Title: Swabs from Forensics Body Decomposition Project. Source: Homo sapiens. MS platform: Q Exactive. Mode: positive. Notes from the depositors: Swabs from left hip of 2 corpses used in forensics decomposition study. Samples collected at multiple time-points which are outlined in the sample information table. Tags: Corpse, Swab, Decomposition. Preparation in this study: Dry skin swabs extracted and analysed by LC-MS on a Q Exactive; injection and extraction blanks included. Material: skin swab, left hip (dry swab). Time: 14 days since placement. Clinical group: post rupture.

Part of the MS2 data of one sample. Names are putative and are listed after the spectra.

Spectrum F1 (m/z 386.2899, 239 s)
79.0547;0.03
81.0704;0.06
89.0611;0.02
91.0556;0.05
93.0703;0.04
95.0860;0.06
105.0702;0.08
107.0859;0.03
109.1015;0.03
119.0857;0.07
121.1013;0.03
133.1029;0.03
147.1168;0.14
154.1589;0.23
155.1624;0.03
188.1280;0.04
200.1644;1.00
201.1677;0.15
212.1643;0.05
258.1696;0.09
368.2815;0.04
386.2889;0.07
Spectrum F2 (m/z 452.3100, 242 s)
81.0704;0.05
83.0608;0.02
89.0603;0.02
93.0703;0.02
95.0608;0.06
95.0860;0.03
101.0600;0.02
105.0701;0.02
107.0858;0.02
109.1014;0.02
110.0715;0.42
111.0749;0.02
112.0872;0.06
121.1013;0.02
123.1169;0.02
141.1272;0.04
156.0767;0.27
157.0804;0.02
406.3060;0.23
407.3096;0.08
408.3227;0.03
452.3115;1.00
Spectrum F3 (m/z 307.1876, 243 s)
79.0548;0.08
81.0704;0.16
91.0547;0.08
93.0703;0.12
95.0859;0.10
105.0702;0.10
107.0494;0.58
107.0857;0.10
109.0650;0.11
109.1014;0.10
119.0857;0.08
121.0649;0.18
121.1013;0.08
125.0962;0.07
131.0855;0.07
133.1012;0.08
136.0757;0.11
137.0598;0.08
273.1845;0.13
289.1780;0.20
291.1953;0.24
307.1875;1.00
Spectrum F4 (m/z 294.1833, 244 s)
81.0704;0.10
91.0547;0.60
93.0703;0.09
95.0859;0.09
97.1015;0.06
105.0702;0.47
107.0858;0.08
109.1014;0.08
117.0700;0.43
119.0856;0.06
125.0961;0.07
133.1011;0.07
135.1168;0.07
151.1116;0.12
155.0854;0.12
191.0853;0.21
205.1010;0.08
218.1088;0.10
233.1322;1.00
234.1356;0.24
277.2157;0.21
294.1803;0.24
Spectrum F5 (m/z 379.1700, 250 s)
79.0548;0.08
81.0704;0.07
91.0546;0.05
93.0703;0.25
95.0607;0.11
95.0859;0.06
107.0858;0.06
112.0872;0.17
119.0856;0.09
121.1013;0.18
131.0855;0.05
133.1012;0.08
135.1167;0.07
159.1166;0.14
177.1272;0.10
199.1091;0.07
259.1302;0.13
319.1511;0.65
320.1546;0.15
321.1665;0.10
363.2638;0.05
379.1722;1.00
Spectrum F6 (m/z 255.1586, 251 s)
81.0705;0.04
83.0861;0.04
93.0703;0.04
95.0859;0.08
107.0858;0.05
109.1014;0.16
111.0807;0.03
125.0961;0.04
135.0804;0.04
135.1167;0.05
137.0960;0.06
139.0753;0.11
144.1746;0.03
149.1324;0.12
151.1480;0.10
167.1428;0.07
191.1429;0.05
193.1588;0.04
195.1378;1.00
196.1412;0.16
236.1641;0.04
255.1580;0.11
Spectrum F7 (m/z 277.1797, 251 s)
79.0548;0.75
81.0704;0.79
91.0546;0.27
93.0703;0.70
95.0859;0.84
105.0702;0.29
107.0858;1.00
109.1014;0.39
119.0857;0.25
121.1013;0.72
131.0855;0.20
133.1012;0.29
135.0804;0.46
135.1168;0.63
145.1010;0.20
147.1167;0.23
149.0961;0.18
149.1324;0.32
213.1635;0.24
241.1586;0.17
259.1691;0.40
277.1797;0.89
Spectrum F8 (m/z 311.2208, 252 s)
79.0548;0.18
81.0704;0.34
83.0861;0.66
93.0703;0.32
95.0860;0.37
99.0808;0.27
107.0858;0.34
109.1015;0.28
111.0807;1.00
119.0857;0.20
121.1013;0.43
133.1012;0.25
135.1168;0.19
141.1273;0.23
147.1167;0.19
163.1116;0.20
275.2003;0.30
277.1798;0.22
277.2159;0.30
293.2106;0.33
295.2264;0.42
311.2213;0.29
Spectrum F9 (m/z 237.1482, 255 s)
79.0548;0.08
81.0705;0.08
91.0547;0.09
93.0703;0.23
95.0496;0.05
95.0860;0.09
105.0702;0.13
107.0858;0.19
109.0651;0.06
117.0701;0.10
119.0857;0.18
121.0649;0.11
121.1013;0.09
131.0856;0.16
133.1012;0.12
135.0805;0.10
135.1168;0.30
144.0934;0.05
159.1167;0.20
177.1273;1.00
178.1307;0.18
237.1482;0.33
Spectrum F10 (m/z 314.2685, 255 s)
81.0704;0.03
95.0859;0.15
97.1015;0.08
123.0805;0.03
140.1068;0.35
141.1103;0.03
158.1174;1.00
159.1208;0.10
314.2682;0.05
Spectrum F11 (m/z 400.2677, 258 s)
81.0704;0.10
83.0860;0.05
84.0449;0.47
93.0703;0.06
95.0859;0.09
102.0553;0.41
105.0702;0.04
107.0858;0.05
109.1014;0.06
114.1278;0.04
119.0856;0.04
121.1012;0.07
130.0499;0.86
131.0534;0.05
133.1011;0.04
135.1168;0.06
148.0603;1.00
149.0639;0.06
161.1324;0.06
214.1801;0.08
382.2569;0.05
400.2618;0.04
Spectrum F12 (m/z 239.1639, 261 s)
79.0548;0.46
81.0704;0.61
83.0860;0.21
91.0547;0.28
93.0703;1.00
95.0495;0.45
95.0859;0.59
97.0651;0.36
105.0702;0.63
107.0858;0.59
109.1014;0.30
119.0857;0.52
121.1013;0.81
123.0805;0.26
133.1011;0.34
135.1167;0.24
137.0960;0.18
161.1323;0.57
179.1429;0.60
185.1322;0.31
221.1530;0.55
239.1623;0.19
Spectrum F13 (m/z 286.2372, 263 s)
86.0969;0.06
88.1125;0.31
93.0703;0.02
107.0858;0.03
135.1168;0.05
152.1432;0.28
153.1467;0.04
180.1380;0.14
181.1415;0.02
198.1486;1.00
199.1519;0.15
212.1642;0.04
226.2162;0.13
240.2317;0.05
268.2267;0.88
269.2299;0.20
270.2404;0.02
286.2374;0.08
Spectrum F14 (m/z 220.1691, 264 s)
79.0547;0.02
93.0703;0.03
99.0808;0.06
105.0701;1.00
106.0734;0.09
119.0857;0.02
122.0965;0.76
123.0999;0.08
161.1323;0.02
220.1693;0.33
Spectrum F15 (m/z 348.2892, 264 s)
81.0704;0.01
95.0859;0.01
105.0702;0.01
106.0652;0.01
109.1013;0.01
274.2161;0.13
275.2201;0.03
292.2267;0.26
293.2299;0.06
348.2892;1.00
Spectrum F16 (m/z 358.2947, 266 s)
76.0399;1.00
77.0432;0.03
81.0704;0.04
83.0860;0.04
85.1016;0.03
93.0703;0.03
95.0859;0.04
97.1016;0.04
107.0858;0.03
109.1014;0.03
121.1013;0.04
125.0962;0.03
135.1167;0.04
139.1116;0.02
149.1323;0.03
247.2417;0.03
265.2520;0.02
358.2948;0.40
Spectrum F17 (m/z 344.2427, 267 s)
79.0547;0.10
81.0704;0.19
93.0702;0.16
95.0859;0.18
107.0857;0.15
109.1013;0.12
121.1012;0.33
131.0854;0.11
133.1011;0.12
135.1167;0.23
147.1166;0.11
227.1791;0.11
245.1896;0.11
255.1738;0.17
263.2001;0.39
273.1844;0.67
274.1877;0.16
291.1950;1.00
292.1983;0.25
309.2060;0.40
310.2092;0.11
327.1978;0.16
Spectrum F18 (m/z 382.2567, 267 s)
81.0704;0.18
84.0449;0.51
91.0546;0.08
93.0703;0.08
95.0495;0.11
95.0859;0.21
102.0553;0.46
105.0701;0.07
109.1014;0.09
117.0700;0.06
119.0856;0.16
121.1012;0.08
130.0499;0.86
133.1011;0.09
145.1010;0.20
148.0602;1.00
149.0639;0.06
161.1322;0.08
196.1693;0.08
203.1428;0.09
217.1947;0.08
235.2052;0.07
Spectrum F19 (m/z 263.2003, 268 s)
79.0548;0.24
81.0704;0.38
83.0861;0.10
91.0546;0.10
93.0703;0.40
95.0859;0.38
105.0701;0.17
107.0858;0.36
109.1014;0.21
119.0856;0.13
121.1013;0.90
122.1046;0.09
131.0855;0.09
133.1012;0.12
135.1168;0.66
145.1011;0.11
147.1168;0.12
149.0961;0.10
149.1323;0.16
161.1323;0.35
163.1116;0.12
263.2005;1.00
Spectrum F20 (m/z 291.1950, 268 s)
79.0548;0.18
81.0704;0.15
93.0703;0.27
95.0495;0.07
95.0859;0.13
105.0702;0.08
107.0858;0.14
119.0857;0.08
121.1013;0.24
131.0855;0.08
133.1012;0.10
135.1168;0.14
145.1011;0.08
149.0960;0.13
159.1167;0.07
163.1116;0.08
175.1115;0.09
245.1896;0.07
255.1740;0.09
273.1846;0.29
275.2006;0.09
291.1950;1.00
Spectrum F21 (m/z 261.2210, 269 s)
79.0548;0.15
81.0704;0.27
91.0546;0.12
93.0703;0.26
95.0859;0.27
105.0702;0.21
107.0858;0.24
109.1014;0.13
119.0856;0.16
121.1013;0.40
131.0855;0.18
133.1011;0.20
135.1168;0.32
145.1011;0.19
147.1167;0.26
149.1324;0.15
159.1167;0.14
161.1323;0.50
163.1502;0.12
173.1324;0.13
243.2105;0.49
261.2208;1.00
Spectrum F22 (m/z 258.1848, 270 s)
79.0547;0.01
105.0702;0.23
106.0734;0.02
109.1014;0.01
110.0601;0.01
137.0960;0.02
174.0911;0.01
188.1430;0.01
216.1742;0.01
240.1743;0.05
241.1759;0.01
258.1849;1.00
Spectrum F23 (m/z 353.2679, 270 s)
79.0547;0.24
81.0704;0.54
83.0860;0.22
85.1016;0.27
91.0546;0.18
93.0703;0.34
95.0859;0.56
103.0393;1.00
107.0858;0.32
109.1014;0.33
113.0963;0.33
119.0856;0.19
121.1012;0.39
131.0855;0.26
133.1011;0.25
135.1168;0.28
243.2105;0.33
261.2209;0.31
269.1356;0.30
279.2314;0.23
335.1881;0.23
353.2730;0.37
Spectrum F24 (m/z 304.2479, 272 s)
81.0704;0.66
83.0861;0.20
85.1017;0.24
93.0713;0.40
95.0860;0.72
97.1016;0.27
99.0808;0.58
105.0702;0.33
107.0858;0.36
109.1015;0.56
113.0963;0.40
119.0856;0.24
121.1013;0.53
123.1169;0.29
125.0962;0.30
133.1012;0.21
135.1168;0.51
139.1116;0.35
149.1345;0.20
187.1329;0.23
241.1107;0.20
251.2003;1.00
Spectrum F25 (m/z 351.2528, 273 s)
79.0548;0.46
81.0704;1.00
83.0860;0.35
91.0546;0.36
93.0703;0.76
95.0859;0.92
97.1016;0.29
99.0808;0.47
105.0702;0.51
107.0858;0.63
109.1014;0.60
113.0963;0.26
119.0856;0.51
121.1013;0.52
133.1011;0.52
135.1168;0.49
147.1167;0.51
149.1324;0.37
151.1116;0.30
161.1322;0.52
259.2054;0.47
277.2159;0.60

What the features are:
F1 (386.2899): Tentative composition C21H40NO5+. (p = 0.59).
Annotated peaks: 386.2889 precursor | 368.2815 C21H38NO4+ (loss of H2O) | 258.1696 C13H24NO4+ | 212.1643 C12H22NO2+ | 200.1644 C11H22NO2+ | 154.1589 C10H20N+ | 147.1168 C11H15+ | 119.0857 C9H11+ | 105.0702 C8H9+ | 95.0860 C7H11+ | 81.0704 C6H9+
F2 (452.3100): Ion C24H42N3O5+, likely [M+H]+ of C24H41N3O5; structure open. (p = 0.92).
Annotated peaks: 452.3115 precursor | 408.3227 C23H42N3O3+ (loss of CO2) | 406.3060 C23H40N3O3+ (loss of CH2O2) | 156.0767 C6H10N3O2+ | 141.1272 C9H17O+ | 123.1169 C9H15+ | 112.0872 C5H10N3+ | 110.0715 C5H8N3+ | 109.1014 C8H13+ | 107.0858 C8H11+ | 105.0701 C8H9+ | 101.0600 C5H9O2+ | 95.0860 C7H11+ | 95.0608 C5H7N2+ | 93.0703 C7H9+ | 83.0608 C4H7N2+ | 81.0704 C6H9+
Candidates for C24H41N3O5 [M+H]+, with the chance of each: O=C(O)CCCCCCCCCCCCCCCCC(=O)NC(Cc1cnc[nH]1)C(=O)O (in silico): 0.12 | O=C(CCCCCCCC1OC1CCCCCCCCO)NC(Cc1cnc[nH]1)C(=O)O (in silico): 0.04 | other: 0.84
F3 (307.1876): Ion C16H28NaO4+, likely [M+Na]+ of C16H28O4; structure open. (p = 0.90).
Annotated peaks: 307.1875 precursor | 289.1780 C16H26NaO3+ (loss of H2O) | 137.0598 C8H9O2+ | 131.0855 C10H11+ | 125.0962 C8H13O+ | 121.0649 C8H9O+ | 119.0857 C9H11+ | 109.1014 C8H13+ | 109.0650 C7H9O+ | 107.0857 C8H11+ | 107.0494 C7H7O+ | 105.0702 C8H9+ | 95.0859 C7H11+ | 93.0703 C7H9+ | 91.0547 C7H7+ | 81.0704 C6H9+ | 79.0548 C6H7+
F4 (294.1833): Composition C20H24NO+; not identified further. Likely class: Dibenzocycloheptenes.
Annotated peaks: 233.1322 C18H17+ (loss of C2H7NO) | 205.1010 C16H13+ (loss of C4H11NO) | 191.0853 C15H11+ | 155.0854 C12H11+ | 151.1116 C10H15O+ | 135.1168 C10H15+ | 125.0961 C8H13O+ | 119.0856 C9H11+ | 117.0700 C9H9+ | 109.1014 C8H13+ | 107.0858 C8H11+ | 105.0702 C8H9+ | 97.1015 C7H13+ | 95.0859 C7H11+ | 93.0703 C7H9+ | 91.0547 C7H7+ | 81.0704 C6H9+
F5 (379.1700): Ion C18H28NaO7+, likely [M+Na]+ of C18H28O7; structure open.
Annotated peaks: 379.1722 precursor | 321.1665 C16H26NaO5+ (loss of C2H2O2) | 319.1511 C16H24NaO5+ (loss of C2H4O2) | 259.1302 C14H20NaO3+ | 199.1091 C12H16NaO+ | 177.1272 C12H17O+ | 159.1166 C12H15+ | 135.1167 C10H15+ | 131.0855 C10H11+ | 119.0856 C9H11+ | 107.0858 C8H11+ | 95.0859 C7H11+ | 93.0703 C7H9+ | 91.0546 C7H7+ | 81.0704 C6H9+ | 79.0548 C6H7+
F6 (255.1586): Composition C14H23O4+; not identified further.
Annotated peaks: 255.1580 precursor | 195.1378 C12H19O2+ (loss of C2H4O2) | 191.1429 C13H19O+ (loss of CH2O2 + H2O) | 167.1428 C11H19O+ (loss of C3H4O3) | 151.1480 C11H19+ | 149.1324 C11H17+ | 139.0753 C8H11O2+ | 137.0960 C9H13O+ | 135.1167 C10H15+ | 125.0961 C8H13O+ | 109.1014 C8H13+ | 107.0858 C8H11+ | 95.0859 C7H11+ | 93.0703 C7H9+
F7 (277.1797): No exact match. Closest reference: FA 18:2;O3 ([M+H-2H2O]+ 293.2111), shifted by -16.0313 (-CH4). (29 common, 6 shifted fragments) Ion formula C17H25O3+. The link is tentative. Co-elutes with F8, which gives this ion as a fragment: possibly formed in the source.
Annotated peaks: 277.1797 precursor | 259.1691 C17H23O2+ (loss of H2O) | 241.1586 C17H21O+ (loss of 2 H2O) | 213.1635 C16H21+ (loss of CH2O2 + H2O) | 149.1324 C11H17+ | 149.0961 C10H13O+ | 147.1167 C11H15+ | 145.1010 C11H13+ | 135.1168 C10H15+ | 135.0804 C9H11O+ | 131.0855 C10H11+ | 119.0857 C9H11+ | 109.1014 C8H13+ | 107.0858 C8H11+ | 105.0702 C8H9+ | 95.0859 C7H11+ | 93.0703 C7H9+ | 91.0546 C7H7+ | 81.0704 C6H9+ | 79.0548 C6H7+
F8 (311.2208): Composition C18H31O4+; not identified further. Likely class: Fatty Acyls.
Annotated peaks: 311.2213 precursor | 293.2106 C18H29O3+ (loss of H2O) | 277.1798 C17H25O3+ (loss of CH6O) | 275.2003 C18H27O2+ (loss of 2 H2O) | 163.1116 C11H15O+ | 147.1167 C11H15+ | 141.1273 C9H17O+ | 135.1168 C10H15+ | 119.0857 C9H11+ | 111.0807 C7H11O+ | 109.1015 C8H13+ | 107.0858 C8H11+ | 99.0808 C6H11O+ | 95.0860 C7H11+ | 93.0703 C7H9+ | 83.0861 C6H11+ | 81.0704 C6H9+ | 79.0548 C6H7+
F9 (237.1482): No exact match. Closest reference: 3a-hydroxy-3,5a,9-trimethyl-2H,3H,3aH,4H,5H,5aH,6H,7H,8H,9bH-naphtho[1,2-b]furan-2-one, CC1=C2C3OC(=O)C(C)C3(O)CCC2(C)CCC1 ([M+H]+ 251.1642), shifted by -14.0157 (-CH2). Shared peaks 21, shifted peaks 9. That gives C14H20O3 ([M+H]+). The scaffold is a hypothesis.
Annotated peaks: 237.1482 precursor | 177.1273 C12H17O+ (loss of C2H4O2) | 159.1167 C12H15+ (loss of C2H6O3) | 135.1168 C10H15+ | 135.0805 C9H11O+ | 131.0856 C10H11+ | 121.0649 C8H9O+ | 119.0857 C9H11+ | 117.0701 C9H9+ | 109.0651 C7H9O+ | 107.0858 C8H11+ | 105.0702 C8H9+ | 95.0860 C7H11+ | 95.0496 C6H7O+ | 93.0703 C7H9+ | 91.0547 C7H7+ | 81.0705 C6H9+ | 79.0548 C6H7+
F10 (314.2685): Composition C18H36NO3+; not identified further. (p = 1.00).
Annotated peaks: 314.2682 precursor | 158.1174 C8H16NO2+ | 140.1068 C8H14NO+ | 97.1015 C7H13+ | 95.0859 C7H11+
F11 (400.2677): Ion C21H38NO6+, likely [M+H]+ of C21H37NO6; structure open. Likely class: Carboxylic acids and derivatives. (p = 0.94).
Annotated peaks: 214.1801 C12H24NO2+ | 161.1324 C12H17+ | 148.0603 C5H10NO4+ | 135.1168 C10H15+ | 130.0499 C5H8NO3+ | 119.0856 C9H11+ | 114.1278 C7H16N+ | 109.1014 C8H13+ | 107.0858 C8H11+ | 105.0702 C8H9+ | 102.0553 C4H8NO2+ | 95.0859 C7H11+ | 93.0703 C7H9+ | 84.0449 C4H6NO+ | 83.0860 C6H11+ | 81.0704 C6H9+
F12 (239.1639): Composition C14H23O3+; not identified further. (p = 1.00).
Annotated peaks: 239.1623 precursor | 221.1530 C14H21O2+ (loss of H2O) | 185.1322 C14H17+ (loss of 3 H2O) | 179.1429 C12H19O+ (loss of C2H4O2) | 161.1323 C12H17+ (loss of C2H6O3) | 137.0960 C9H13O+ | 135.1167 C10H15+ | 123.0805 C8H11O+ | 119.0857 C9H11+ | 109.1014 C8H13+ | 107.0858 C8H11+ | 105.0702 C8H9+ | 97.0651 C6H9O+ | 95.0859 C7H11+ | 95.0495 C6H7O+ | 93.0703 C7H9+ | 91.0547 C7H7+ | 83.0860 C6H11+ | 81.0704 C6H9+ | 79.0548 C6H7+
F13 (286.2372): Ion C16H32NO3+, likely [M+H]+ of C16H31NO3; structure open.
Annotated peaks: 286.2374 precursor | 268.2267 C16H30NO2+ (loss of H2O) | 240.2317 C15H30NO+ (loss of CH2O2) | 226.2162 C14H28NO+ (loss of C2H4O2) | 212.1642 C12H22NO2+ (loss of C4H10O) | 198.1486 C11H20NO2+ (loss of C5H12O) | 152.1432 C10H18N+ | 135.1168 C10H15+ | 88.1125 C5H14N+ | 86.0969 C5H12N+
Candidates for C16H31NO3 [M+H]+, with the chance of each: CCCCCNC(=O)CCCCCCCCCC(=O)O (in silico): 0.06 | CCC(C)CNC(=O)CCCCCCCCCC(=O)O (in silico): 0.04 | other: 0.90
F14 (220.1691): Ion C14H22NO+, likely [M+H]+ of C14H21NO; structure open. Likely class: Fatty Acyls. (p = 1.00).
Annotated peaks: 220.1693 precursor | 122.0965 C8H12N+ (loss of C6H10O) | 105.0701 C8H9+ | 99.0808 C6H11O+
Candidates for C14H21NO [M+H]+, with the chance of each: 3-methyl-N-(2-phenylethyl)pentanamide, CCC(C)CC(=O)NCCc1ccccc1: 0.13 | Phenylethylamide 219.2, CCCCCC(=O)NCCc1ccccc1: 0.09 | other: 0.78
F15 (348.2892): Composition C22H38NO2+; not identified further.
Annotated peaks: 348.2892 precursor | 292.2267 C18H30NO2+ (loss of C4H8) | 274.2161 C18H28NO+ (loss of C4H10O)
F16 (358.2947): Composition C20H40NO4+; not identified further. (p = 1.00).
Annotated peaks: 358.2948 precursor | 95.0859 C7H11+ | 76.0399 C2H6NO2+
F17 (344.2427): Ion C18H34NO5+, likely [M+NH4]+ of C18H30O5; structure open.
Annotated peaks: 309.2060 C18H29O4+ (loss of H2O + NH3) | 291.1950 C18H27O3+ (loss of 2 H2O + NH3) | 273.1844 C18H25O2+ (loss of H9NO3) | 263.2001 C17H27O2+ (loss of CH7NO3) | 255.1738 C18H23O+ (loss of H11NO4) | 245.1896 C17H25O+ (loss of CH9NO4) | 227.1791 C17H23+ | 147.1166 C11H15+ | 135.1167 C10H15+ | 131.0854 C10H11+ | 109.1013 C8H13+ | 107.0857 C8H11+ | 95.0859 C7H11+ | 93.0702 C7H9+ | 81.0704 C6H9+ | 79.0547 C6H7+
F18 (382.2567): Ion C21H36NO5+, likely [M+H]+ of C21H35NO5; structure open. (p = 0.94).
Annotated peaks: 235.2052 C16H27O+ | 217.1947 C16H25+ | 203.1428 C14H19O+ | 196.1693 C12H22NO+ | 161.1322 C12H17+ | 148.0602 C5H10NO4+ | 145.1010 C11H13+ | 130.0499 C5H8NO3+ | 119.0856 C9H11+ | 117.0700 C9H9+ | 109.1014 C8H13+ | 105.0701 C8H9+ | 102.0553 C4H8NO2+ | 95.0859 C7H11+ | 95.0495 C6H7O+ | 93.0703 C7H9+ | 91.0546 C7H7+ | 84.0449 C4H6NO+ | 81.0704 C6H9+
F19 (263.2003): Composition C17H27O2+; not identified further. (p = 1.00) Co-elutes with F17, which gives this ion as a fragment: possibly formed in the source.
Annotated peaks: 263.2005 precursor | 163.1116 C11H15O+ | 161.1323 C12H17+ | 149.1323 C11H17+ | 149.0961 C10H13O+ | 147.1168 C11H15+ | 145.1011 C11H13+ | 135.1168 C10H15+ | 131.0855 C10H11+ | 119.0856 C9H11+ | 109.1014 C8H13+ | 107.0858 C8H11+ | 105.0701 C8H9+ | 95.0859 C7H11+ | 93.0703 C7H9+ | 91.0546 C7H7+ | 83.0861 C6H11+ | 81.0704 C6H9+ | 79.0548 C6H7+
F20 (291.1950): Composition C18H27O3+; not identified further. (p = 1.00) Co-elutes with F17, which gives this ion as a fragment: possibly formed in the source.
Annotated peaks: 291.1950 precursor | 273.1846 C18H25O2+ (loss of H2O) | 255.1740 C18H23O+ (loss of 2 H2O) | 245.1896 C17H25O+ (loss of CH2O2) | 175.1115 C12H15O+ | 163.1116 C11H15O+ | 159.1167 C12H15+ | 149.0960 C10H13O+ | 145.1011 C11H13+ | 135.1168 C10H15+ | 131.0855 C10H11+ | 119.0857 C9H11+ | 107.0858 C8H11+ | 105.0702 C8H9+ | 95.0859 C7H11+ | 95.0495 C6H7O+ | 93.0703 C7H9+ | 81.0704 C6H9+ | 79.0548 C6H7+
F21 (261.2210): Composition C18H29O+; not identified further. (p = 1.00) May be an in-source fragment of F23.
Annotated peaks: 261.2208 precursor | 243.2105 C18H27+ (loss of H2O) | 173.1324 C13H17+ (loss of C5H12O) | 161.1323 C12H17+ | 159.1167 C12H15+ | 149.1324 C11H17+ | 147.1167 C11H15+ | 145.1011 C11H13+ | 135.1168 C10H15+ | 131.0855 C10H11+ | 119.0856 C9H11+ | 109.1014 C8H13+ | 107.0858 C8H11+ | 105.0702 C8H9+ | 95.0859 C7H11+ | 93.0703 C7H9+ | 91.0546 C7H7+ | 81.0704 C6H9+ | 79.0548 C6H7+
F22 (258.1848): Ion C17H24NO+, likely [M+H]+ of C17H23NO; structure open.
Annotated peaks: 258.1849 precursor | 240.1743 C17H22N+ (loss of H2O) | 137.0960 C9H13O+ | 105.0702 C8H9+
F23 (353.2679): Composition C21H37O4+; not identified further. (p = 1.00).
Annotated peaks: 353.2730 precursor | 279.2314 C18H31O2+ (loss of C3H6O2) | 261.2209 C18H29O+ (loss of C3H8O3) | 243.2105 C18H27+ | 135.1168 C10H15+ | 131.0855 C10H11+ | 119.0856 C9H11+ | 113.0963 C7H13O+ | 109.1014 C8H13+ | 107.0858 C8H11+ | 103.0393 C4H7O3+ | 95.0859 C7H11+ | 93.0703 C7H9+ | 91.0546 C7H7+ | 85.1016 C6H13+ | 83.0860 C6H11+ | 81.0704 C6H9+ | 79.0547 C6H7+
F24 (304.2479): Ion C16H34NO4+, likely [M+NH4]+ of C16H30O4; structure open. (p = 0.96).
Annotated peaks: 251.2003 C16H27O2+ (loss of 2 H2O + NH3) | 187.1329 C10H19O3+ | 139.1116 C9H15O+ | 135.1168 C10H15+ | 125.0962 C8H13O+ | 123.1169 C9H15+ | 119.0856 C9H11+ | 113.0963 C7H13O+ | 109.1015 C8H13+ | 107.0858 C8H11+ | 105.0702 C8H9+ | 99.0808 C6H11O+ | 97.1016 C7H13+ | 95.0860 C7H11+ | 85.1017 C6H13+ | 83.0861 C6H11+ | 81.0704 C6H9+
F25 (351.2528): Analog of FA 18:3;O; mass difference +56.0262, +C3H4O. (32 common, 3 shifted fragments) Ion C21H35O4+, neutral C21H34O4. Treat the relationship as a lead only.
Annotated peaks: 277.2159 C18H29O2+ (loss of C3H6O2) | 161.1322 C12H17+ | 151.1116 C10H15O+ | 149.1324 C11H17+ | 147.1167 C11H15+ | 135.1168 C10H15+ | 119.0856 C9H11+ | 113.0963 C7H13O+ | 109.1014 C8H13+ | 107.0858 C8H11+ | 105.0702 C8H9+ | 99.0808 C6H11O+ | 97.1016 C7H13+ | 95.0859 C7H11+ | 93.0703 C7H9+ | 91.0546 C7H7+ | 83.0860 C6H11+ | 81.0704 C6H9+ | 79.0548 C6H7+
